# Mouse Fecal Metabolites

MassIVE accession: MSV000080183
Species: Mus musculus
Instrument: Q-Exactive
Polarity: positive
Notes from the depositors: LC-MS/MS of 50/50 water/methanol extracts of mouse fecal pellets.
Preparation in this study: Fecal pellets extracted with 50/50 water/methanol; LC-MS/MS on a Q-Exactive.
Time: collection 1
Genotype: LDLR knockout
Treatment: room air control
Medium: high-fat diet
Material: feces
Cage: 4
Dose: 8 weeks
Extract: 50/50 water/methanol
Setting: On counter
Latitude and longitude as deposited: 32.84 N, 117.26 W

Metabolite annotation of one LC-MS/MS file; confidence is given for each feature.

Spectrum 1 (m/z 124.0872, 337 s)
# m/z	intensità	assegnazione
54.034	35	C3H4N+ loss of C3H6N2
56.050	98	C3H6N+ loss of C3H4N2
59.061	47	C2H7N2+ loss of C4H3N
68.050	64	C4H6N+ loss of C2H4N2
69.070	34	C5H9+ loss of CHN3
70.065	44	C4H8N+ loss of C2H2N2
80.050	77	C5H6N+ loss of CH4N2
81.045	165	C4H5N2+ loss of C2H5N
82.053	604
83.060	416	C4H7N2+ loss of C2H3N
85.076	35	C4H9N2+ loss of C2HN
95.060	34	C5H7N2+ loss of CH3N
96.044	25
96.068	57
97.076	80	C5H9N2+ loss of HCN
107.060	113	C6H7N2+ loss of NH3
109.076	43
124.087	999	precursor
Identity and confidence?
Ion formula C6H10N3+; adduct and structure open. Estimated probability 1.00.

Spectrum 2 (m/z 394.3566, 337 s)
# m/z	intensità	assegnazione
57.070	255	C4H9+
70.065	46
71.086	279	C5H11+
72.081	81
85.101	162	C6H13+
87.092	77
88.112	135
89.060	999
95.085	63	C7H11+
107.070	112	C4H11O3+
109.101	45	C8H13+
114.091	402
131.118	454
133.086	525
151.097	101	C6H15O4+
169.026	82
177.112	111
184.073	59
195.123	992	C8H19O5+
196.126	105
336.325	49
377.326	137	C21H45O5+ loss of NH3
What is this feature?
Ion formula C21H48NO5+; adduct and structure open. Likely class: Organooxygen compounds. Estimated probability 0.99.

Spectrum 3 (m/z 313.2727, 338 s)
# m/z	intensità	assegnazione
55.055	409	C4H7+
57.070	265	C4H9+
67.055	364	C5H7+
69.070	999	C5H9+
81.070	808	C6H9+
83.086	936	C6H11+
93.070	281	C7H9+
95.086	822	C7H11+
97.101	957	C7H13+
107.086	303	C8H11+
109.101	522	C8H13+
111.117	376	C8H15+
121.101	421
123.117	308	C9H15+
133.101	278	C10H13+
135.117	371	C10H15+
147.117	259	C11H15+
149.133	356	C11H17+
161.132	245	C12H17+
163.148	267	C12H19+
245.226	351	C18H29+ loss of CH8O3
263.236	338	C18H31O+ loss of CH6O2
Best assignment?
Ion formula C19H37O3+; adduct and structure open. Likely class: Fatty Acyls. Estimated probability 1.00.
